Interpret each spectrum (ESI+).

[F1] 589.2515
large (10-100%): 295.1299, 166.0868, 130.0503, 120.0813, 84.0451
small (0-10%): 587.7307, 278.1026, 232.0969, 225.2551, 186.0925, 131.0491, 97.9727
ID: The ion is C28H37N4O10+. Likely class: Carboxylic acids and derivatives. Confidence 1.00. RT = 193 s.
Structure candidates for C14H18N2O5 [2M+H]+, most likely first: Glutamylphenylalanine, NC(CCC(=O)NC(Cc1ccccc1)C(=O)O)C(=O)O: 0.30; something else: 0.70
Assigned peaks: 84.0451 C4H6NO+; 120.0813 C8H10N+; 130.0503 C5H8NO3+; 166.0868 C9H12NO2+; 186.0925 C12H12NO+; 295.1299 C14H19N2O5+

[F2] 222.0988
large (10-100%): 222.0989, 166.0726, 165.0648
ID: Likely formula C9H11N5O2 ([M+H]+, ion C9H12N5O2+). Likely class: Pteridines and derivatives. Confidence 0.99. RT = 199 s.
Structure candidates, most likely first: Isosepiapterin, CCC(=O)C1=Nc2c([nH]c(N)nc2=O)NC1 as [M+H]+: 0.30; Dihydrobiopterin, CC(O)C(O)C1=Nc2c([nH]c(N)nc2=O)NC1 as [M+H-H2O]+: 0.04; something else: 0.66
Assigned peaks: 165.0648 C6H7N5O+•; 166.0726 C6H8N5O+; 222.0989 C9H12N5O2+ precursor

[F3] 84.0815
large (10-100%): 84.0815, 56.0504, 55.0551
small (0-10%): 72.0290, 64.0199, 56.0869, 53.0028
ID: The ion is C5H10N+. Confidence 0.92. RT = 204 s.
Structure candidates for C5H9N [M+H]+, most likely first: 1,2,3,6-Tetrahydropyridine, C1=CCNCC1: 0.07; 2-methyl-1-azabicyclo[1.1.1]pentane, CC1C2CN1C2: 0.06; something else: 0.87
Assigned peaks: 55.0551 C4H7+; 56.0504 C3H6N+; 84.0815 C5H10N+ precursor

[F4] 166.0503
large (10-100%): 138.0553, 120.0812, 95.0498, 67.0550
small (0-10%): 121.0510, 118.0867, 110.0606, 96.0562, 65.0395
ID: The ion is C8H8NO3+. Confidence 0.99. RT = 205 s.
Assigned peaks: 65.0395 C5H5+; 67.0550 C5H7+; 95.0498 C6H7O+; 110.0606 C6H8NO+; 138.0553 C7H8NO2+

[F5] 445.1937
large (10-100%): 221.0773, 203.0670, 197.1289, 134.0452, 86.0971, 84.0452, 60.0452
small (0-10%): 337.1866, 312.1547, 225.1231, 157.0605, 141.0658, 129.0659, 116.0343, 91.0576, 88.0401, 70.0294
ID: Likely formula C18H28N4O9 ([M+H]+, ion C18H29N4O9+). Likely class: Polypeptides. Confidence 0.99. RT = 212 s.
Structure candidates for C18H28N4O9 [M+H]+, most likely first: CC(C)CC(NC(=O)C1CCC(=O)N1)C(=O)NC(CO)C(=O)NC(CC(=O)O)C(=O)O (in silico): 0.17; CCC(C)C(NC(=O)C1CCC(=O)N1)C(=O)NC(CO)C(=O)NC(CC(=O)O)C(=O)O (in silico): 0.03; something else: 0.80
Assigned peaks: 60.0452 C2H6NO+; 84.0452 C4H6NO+; 86.0971 C5H12N+; 88.0401 C3H6NO2+; 129.0659 C5H9N2O2+; 134.0452 C4H8NO4+; 197.1289 C10H17N2O2+; 203.0670 C7H11N2O5+; 221.0773 C7H13N2O6+

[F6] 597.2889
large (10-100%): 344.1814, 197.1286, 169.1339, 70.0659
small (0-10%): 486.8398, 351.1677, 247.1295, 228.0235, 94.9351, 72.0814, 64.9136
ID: Likely formula C26H40N6O10 ([M+H]+, ion C26H41N6O10+). Likely class: Polypeptides. Confidence 0.95. RT = 217 s.
Assigned peaks: 70.0659 C4H8N+; 72.0814 C4H10N+; 169.1339 C9H17N2O+; 197.1286 C10H17N2O2+; 247.1295 C10H19N2O5+

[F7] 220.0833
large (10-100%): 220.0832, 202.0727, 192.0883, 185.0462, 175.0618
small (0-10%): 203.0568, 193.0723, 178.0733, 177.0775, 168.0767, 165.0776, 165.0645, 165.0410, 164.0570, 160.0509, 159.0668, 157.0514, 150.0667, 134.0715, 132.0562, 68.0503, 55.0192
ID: Level 2: C9H9N5O2 | [M+H]+ | n1cc(C(=O)CC)nc2c(=O)nc(N)[nH]c12. RT = 226 s.
Assigned peaks: 68.0503 C4H6N+; 132.0562 C7H6N3+; 134.0715 C7H8N3+; 150.0667 C7H8N3O+; 157.0514 C8H5N4+; 159.0668 C8H7N4+; 160.0509 C8H6N3O+; 164.0570 C6H6N5O+ (piece *c1cnc2[nH]c(N)nc(=O)c2n1); 165.0410 C6H5N4O2+; 165.0776 C7H9N4O+; 175.0618 C8H7N4O+; 177.0775 C8H9N4O+; 178.0733 C7H8N5O+; 185.0462 C9H5N4O+; 192.0883 C8H10N5O+; 193.0723 C8H9N4O2+; 202.0727 C9H8N5O+; 203.0568 C9H7N4O2+; 220.0832 C9H10N5O2+ precursor

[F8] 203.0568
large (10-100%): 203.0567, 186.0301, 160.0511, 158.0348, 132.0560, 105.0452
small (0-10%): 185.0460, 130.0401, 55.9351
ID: The ion is C9H7N4O2+. Confidence 1.00. RT = 230 s.
Assigned peaks: 105.0452 C6H5N2+; 130.0401 C7H4N3+; 132.0560 C7H6N3+; 160.0511 C8H6N3O+; 185.0460 C9H5N4O+; 203.0567 C9H7N4O2+ precursor

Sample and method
Organism: Synechococcus elongatus
Mass spectrometer: Q Exactive HF
This injection: treatment: CutA protein flow injection; genotype: cutA knockout; extract: 80% methanol
Dataset: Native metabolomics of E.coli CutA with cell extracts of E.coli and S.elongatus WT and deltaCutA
